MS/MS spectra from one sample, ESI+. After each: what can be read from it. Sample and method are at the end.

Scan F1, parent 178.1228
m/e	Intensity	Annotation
55.0183	2
58.0656	19	C3H8N+
59.0735	2
91.0543	14	C7H7+ (loss of C4H9NO)
105.0699	3	C8H9+ (loss of C3H7NO)
119.0492	51	C8H7O+ (loss of C3H9N)
119.0856	2
120.0526	4
133.0650	3	C9H9O+ (loss of C2H7N)
145.0284	2
147.0441	10
149.0598	2
161.0599	4
178.1227	100	precursor
ID: Ion formula C11H16NO+; adduct and structure open. Eluted at 3.2 min.
Structure candidates for C11H16NO [M]+, most likely first: (2-formylphenyl)methyl-trimethylazanium, C[N+](C)(C)Cc1ccccc1C=O 0.16 | trimethyl(phenacyl)azanium, C[N+](C)(C)CC(=O)c1ccccc1 0.09 | (3-formylphenyl)methyl-trimethylazanium, C[N+](C)(C)Cc1cccc(C=O)c1 0.06 | other 0.69

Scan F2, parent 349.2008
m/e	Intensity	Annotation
95.0855	16	C7H11+
107.0856	17	C8H11+
121.0648	17	C8H9O+
161.0597	31	C10H9O2+
163.0753	16	C10H11O2+
257.1897	18	C18H25O+ (loss of C2H4O4)
267.1738	31	C19H23O+ (loss of CH6O4)
285.1843	50	C19H25O2+ (loss of CH2O2 + H2O)
289.1432	24	C17H21O4+ (loss of C3H8O)
303.1946	30	C19H27O3+ (loss of CH2O2)
313.1790	21	C20H25O3+ (loss of 2 H2O)
331.1900	75	C20H27O4+ (loss of H2O)
332.1924	17
349.2001	100	precursor
ID: Ion formula C20H29O5+; adduct and structure open. Eluted at 3.2 min.

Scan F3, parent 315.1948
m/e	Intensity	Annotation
59.0497	9
95.0855	8	C7H11+
107.0856	9	C8H11+
145.1012	28	C11H13+
147.0801	8	C10H11O+
157.1009	9	C12H13+
187.1116	14	C13H15O+
195.1170	11	C15H15+
211.1479	16	C16H19+
251.1795	24	C19H23+ (loss of CH2O2 + H2O)
269.1895	39	C19H25O+ (loss of CH2O2)
270.1929	8
297.1840	21	C20H25O2+ (loss of H2O)
315.1952	100	precursor
ID: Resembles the [M+H-H2O]+ spectrum of 7-hydroxy-1,4a-dimethyl-9-oxo-7-propan-2-yl-2,3,4,4b,5,6,10,10a-octahydrophenanthrene-1-carboxylic acid (CC(C)C1(O)C=C2C(=O)CC3C(C)(C(=O)O)CCCC3(C)C2CC1, m/z 317.2111); the precursor differs by -H2. Ion formula C20H27O3+. The scaffold is a hypothesis. Eluted at 3.3 min.

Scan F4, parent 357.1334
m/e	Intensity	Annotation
137.0598	77
161.0599	31	C10H9O2+
165.0547	26	C9H9O3+
175.0755	25	C11H11O2+
247.0967	24	C14H15O4+
279.1013	24	C18H15O3+ (loss of C2H6O3)
297.1112	27	C18H17O4+ (loss of C2H4O2)
298.0704	59
307.0949	43	C19H15O4+ (loss of CH6O2)
321.1127	25	C20H17O4+ (loss of 2 H2O)
325.1068	100	C19H17O5+ (loss of CH4O)
326.1116	25
327.1216	29	C19H19O5+ (loss of CH2O)
357.1313	46	precursor
ID: Ion formula C20H21O6+; adduct and structure open. Eluted at 3.3 min.

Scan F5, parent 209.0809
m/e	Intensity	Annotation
84.9598	14
91.0542	17	C7H7+
93.0335	28	C6H5O+
93.0699	15	C7H9+
103.0542	12	C8H7+
106.0413	57	C7H6O+•
121.0647	68	C8H9O+ (loss of C3H4O3)
125.0596	19	C7H9O2+ (loss of C4H4O2)
149.0597	100	C9H9O2+ (loss of C2H4O2)
150.0639	14
153.0909	19	C9H13O2+ (loss of C2O2)
177.0545	38	C10H9O3+ (loss of CH4O)
181.0857	20	C10H13O3+ (loss of CO)
209.0809	15	precursor
ID: Ion formula C11H13O4+; adduct and structure open. Eluted at 3.4 min.

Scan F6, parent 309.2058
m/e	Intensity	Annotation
67.0546	38	C5H7+
79.0545	37	C6H7+
81.0700	56	C6H9+
93.0699	61	C7H9+
95.0855	54	C7H11+
105.0698	37	C8H9+
119.0855	43	C9H11+
123.0805	39	C8H11O+
147.0439	100	C9H7O2+
199.1478	63	C15H19+
217.1591	48	C15H21O+ (loss of C3H8O3)
245.1536	76	C16H21O2+ (loss of C2H8O2)
273.1845	48	C18H25O2+ (loss of 2 H2O)
291.1948	85	C18H27O3+ (loss of H2O)
ID: Ion formula C18H29O4+; adduct and structure open. Eluted at 3.4 min.

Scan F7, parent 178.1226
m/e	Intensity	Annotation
55.0184	2
58.0656	18	C3H8N+
59.0734	2
91.0542	14	C7H7+ (loss of C4H9NO)
106.0413	3
117.0334	2
119.0491	52	C8H7O+ (loss of C3H9N)
120.0524	4
121.0649	2
145.0283	6
147.0440	9
149.0598	2
161.0599	2
178.1226	100	precursor
ID: Ion formula C11H16NO+; adduct and structure open. Eluted at 3.4 min.
Structure candidates for C11H16NO [M]+, most likely first: (2-formylphenyl)methyl-trimethylazanium, C[N+](C)(C)Cc1ccccc1C=O 0.16 | trimethyl(phenacyl)azanium, C[N+](C)(C)CC(=O)c1ccccc1 0.09 | (3-formylphenyl)methyl-trimethylazanium, C[N+](C)(C)Cc1cccc(C=O)c1 0.06 | other 0.69

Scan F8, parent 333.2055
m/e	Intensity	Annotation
95.0855	22	C7H11+
109.1011	19	C8H13+
121.0647	24	C8H9O+
167.0702	14	C9H11O3+
211.1481	14	C16H19+
227.1794	17	C17H23+
229.1586	24	C16H21O+
245.1899	38	C17H25O+ (loss of C3H4O3)
247.1691	100	C16H23O2+ (loss of C4H6O2)
269.1896	61	C19H25O+ (loss of CH2O2 + H2O)
270.1929	15
293.1740	14	C17H25O4+ (loss of C3H4)
315.1949	22	C20H27O3+ (loss of H2O)
333.2053	28	precursor
ID: Ion formula C20H29O4+; adduct and structure open. Eluted at 3.4 min.

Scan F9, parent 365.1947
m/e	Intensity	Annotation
95.0491	24	C6H7O+
105.0698	11	C8H9+
107.0854	12	C8H11+
109.0647	11	C7H9O+
121.0649	14	C8H9O+
147.1168	15	C11H15+
227.1432	17	C16H19O+
233.1169	12	C14H17O3+
241.1587	16	C17H21O+
257.1534	24	C17H21O2+
301.1786	16	C19H25O3+ (loss of CH2O2 + H2O)
319.1898	13	C19H27O4+ (loss of CH2O2)
347.1852	12	C20H27O5+ (loss of H2O)
365.1942	100	precursor
ID: C20H29O6+; most likely C20H28O6 as [M+H]+. No structure assigned. Eluted at 3.5 min.

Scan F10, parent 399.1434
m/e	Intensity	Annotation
74.0967	18
107.0492	38	C7H7O+
137.0597	22
167.0704	100	C9H11O3+
168.0739	10
181.0494	34	C9H9O4+
217.0860	22	C13H13O3+
245.0806	31	C14H13O4+
307.0954	17	C19H15O4+ (loss of C3H8O3)
335.0901	10	C20H15O5+ (loss of C2H8O2)
339.1234	9	C20H19O5+ (loss of C2H4O2)
367.1177	44	C21H19O6+ (loss of CH4O)
368.1239	21
399.1433	23	precursor
ID: Ion formula C22H23O7+; adduct and structure open. Eluted at 3.5 min.

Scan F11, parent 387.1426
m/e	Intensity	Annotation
131.0491	19	C9H7O+
137.0597	100
151.0390	27	C8H7O3+
167.0703	95	C9H11O3+
181.0495	25	C9H9O4+
191.0702	57	C11H11O3+
195.0651	17	C10H11O4+
279.1006	16	C18H15O3+
305.0800	28	C19H13O4+ (loss of C2H10O3)
307.0951	17	C19H15O4+ (loss of C2H8O3)
319.0960	24	C20H15O4+ (loss of CH8O3)
337.1065	43	C20H17O5+ (loss of CH6O2)
339.1226	17	C20H19O5+ (loss of CH4O2)
387.1407	26	precursor
ID: Ion formula C21H23O7+; adduct and structure open. Eluted at 3.6 min.

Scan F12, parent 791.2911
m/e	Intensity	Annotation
137.0598	28
149.0599	23	C9H9O2+
153.0545	12	C8H9O3+
167.0704	100	C9H11O3+
177.0551	14	C10H9O3+
181.0494	20	C9H9O4+
191.0702	26	C11H11O3+
207.0651	12	C11H11O4+
209.0809	21	C11H13O4+
307.0959	14	C19H15O4+
335.0909	39	C20H15O5+
353.1023	50	C20H17O6+
357.1328	12	C20H21O6+
367.1169	29	C21H19O6+
ID: Ion formula C42H47O15+; adduct and structure open. Eluted at 3.6 min.

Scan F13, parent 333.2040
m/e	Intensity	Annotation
95.0856	32	C7H11+
109.1012	27	C8H13+
121.0647	30	C8H9O+
137.0597	87
147.0804	23	C10H11O+
167.0703	100	C9H11O3+
227.1794	24	C17H23+
241.1947	35	C18H25+ (loss of C2H4O4)
245.1899	42	C17H25O+ (loss of C3H4O3)
269.1896	92	C19H25O+ (loss of CH2O2 + H2O)
287.1634	25	C18H23O3+ (loss of C2H6O)
287.1996	61	C19H27O2+ (loss of CH2O2)
315.1950	53	C20H27O3+ (loss of H2O)
333.2046	47	precursor
ID: C20H29O4+; most likely C20H28O4 as [M+H]+. No structure assigned. Eluted at 3.6 min.

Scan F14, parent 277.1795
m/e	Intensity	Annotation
95.0855	11	C7H11+
97.0648	12	C6H9O+
109.0648	26	C7H9O+
109.1012	12	C8H13+
121.1012	36	C9H13+
123.0804	49	C8H11O+
139.1119	14	C9H15O+
147.0804	18	C10H11O+
148.0838	22
173.1326	12	C13H17+
213.1638	33	C16H21+ (loss of CH2O2 + H2O)
231.1744	56	C16H23O+ (loss of CH2O2)
232.1784	11
277.1794	100	precursor
ID: Ion formula C17H25O3+; adduct and structure open. Eluted at 3.6 min.

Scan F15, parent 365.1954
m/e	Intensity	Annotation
95.0856	12	C7H11+
121.0648	35	C8H9O+
167.0700	15	C9H11O3+
168.0742	13
241.1584	11	C17H21O+
243.1740	12	C17H23O+
255.1737	19	C18H23O+
283.1686	15	C19H23O2+ (loss of CH6O4)
285.1845	13	C19H25O2+ (loss of CH4O4)
289.1791	65	C18H25O3+ (loss of C2H4O3)
301.1794	20	C19H25O3+ (loss of CH2O2 + H2O)
329.1750	13	C20H25O4+ (loss of 2 H2O)
347.1852	18	C20H27O5+ (loss of H2O)
365.1938	100	precursor
ID: C20H29O6+; most likely C20H28O6 as [M+H]+. No structure assigned. Eluted at 3.7 min.

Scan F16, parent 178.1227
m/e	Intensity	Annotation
55.0184	4	C3H3O+
58.0656	21	C3H8N+
59.0734	2
91.0542	16	C7H7+ (loss of C4H9NO)
105.0699	3	C8H9+ (loss of C3H7NO)
106.0414	3
119.0491	58	C8H7O+ (loss of C3H9N)
120.0525	4
121.0649	2
133.0648	4	C9H9O+ (loss of C2H7N)
147.0440	23
149.0598	2
161.0598	9
178.1226	100	precursor
ID: Ion formula C11H16NO+; adduct and structure open. Eluted at 3.7 min.
Structure candidates for C11H16NO [M]+, most likely first: (2-formylphenyl)methyl-trimethylazanium, C[N+](C)(C)Cc1ccccc1C=O 0.16 | trimethyl(phenacyl)azanium, C[N+](C)(C)CC(=O)c1ccccc1 0.09 | (3-formylphenyl)methyl-trimethylazanium, C[N+](C)(C)Cc1cccc(C=O)c1 0.06 | other 0.69

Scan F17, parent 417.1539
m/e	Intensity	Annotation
107.0491	6	C7H7O+
131.0491	10	C9H7O+
163.0753	8	C10H11O2+
167.0703	100	C9H11O3+
168.0737	10
173.0597	18	C11H9O2+
181.0495	62	C9H9O4+
182.0529	6
191.0702	49	C11H11O3+
192.0737	6
233.0807	9	C13H13O4+
235.0963	5	C13H15O4+
387.1440	7	C21H23O7+ (loss of CH2O)
417.1536	15	precursor
ID: Ion formula C22H25O8+; adduct and structure open. Likely class: Furanoid lignans. Eluted at 3.7 min.

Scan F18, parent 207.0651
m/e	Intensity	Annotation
84.9598	17
91.0542	10	C7H7+
119.0491	24	C8H7O+ (loss of C3H4O3)
136.0520	9	C8H8O2+•
143.9968	8
147.0440	26	C9H7O2+ (loss of C2H4O2)
149.0598	6	C9H9O2+ (loss of C2H2O2)
151.0753	17	C9H11O2+ (loss of C2O2)
164.0468	29	C9H8O3+•
165.1136	5
174.0312	5	C10H6O3+•
179.0703	34	C10H11O3+ (loss of CO)
192.0416	11	C10H8O4+•
207.0652	100	precursor
ID: Ion formula C11H11O4+; adduct and structure open. Eluted at 3.7 min.

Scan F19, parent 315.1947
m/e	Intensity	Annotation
95.0856	18	C7H11+
121.0649	17	C8H9O+
147.0806	24	C10H11O+
159.1170	20	C12H15+
171.0805	15	C12H11O+
185.1324	16	C14H17+
213.1277	22	C15H17O+
227.1429	25	C16H19O+ (loss of C4H8O2)
251.1796	23	C19H23+ (loss of CH2O2 + H2O)
269.1895	83	C19H25O+ (loss of CH2O2)
270.1931	17
283.0960	29
297.1835	24	C20H25O2+ (loss of H2O)
315.1947	100	precursor
ID: Ion formula C20H27O3+; adduct and structure open. Eluted at 3.7 min.
Structure candidates, most likely first: CC(C)c1ccc2c(c1)C(=O)CC1C(C)(C(=O)O)CCCC21C as [M+H]+ 0.14 | CC(C)(O)c1ccc2c(c1)C(O)CC1C(C)(C(=O)O)CCCC21C as [M+H-H2O]+ 0.06 | other 0.80

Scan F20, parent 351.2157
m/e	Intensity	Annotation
95.0856	5	C7H11+
107.0855	5	C8H11+
121.1011	5	C9H13+
145.1013	4	C11H13+
147.1167	4	C11H15+
159.1169	4	C12H15+
173.1325	4	C13H17+
199.1476	4	C15H19+
269.1897	8	C19H25O+ (loss of CH6O4)
287.1998	13	C19H27O2+ (loss of CH2O2 + H2O)
305.2101	4	C19H29O3+ (loss of CH2O2)
315.1945	7	C20H27O3+ (loss of 2 H2O)
333.2051	11	C20H29O4+ (loss of H2O)
351.2144	100	precursor
ID: Ion formula C20H31O5+; adduct and structure open. Eluted at 3.7 min.

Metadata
Sample origin: Mus musculus
MS platform: Q Exactive
Preparation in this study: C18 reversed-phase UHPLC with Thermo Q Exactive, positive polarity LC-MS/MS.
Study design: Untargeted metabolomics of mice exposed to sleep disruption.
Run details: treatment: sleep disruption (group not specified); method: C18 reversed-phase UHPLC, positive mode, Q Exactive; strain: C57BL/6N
Data set: ONR MouseStudy
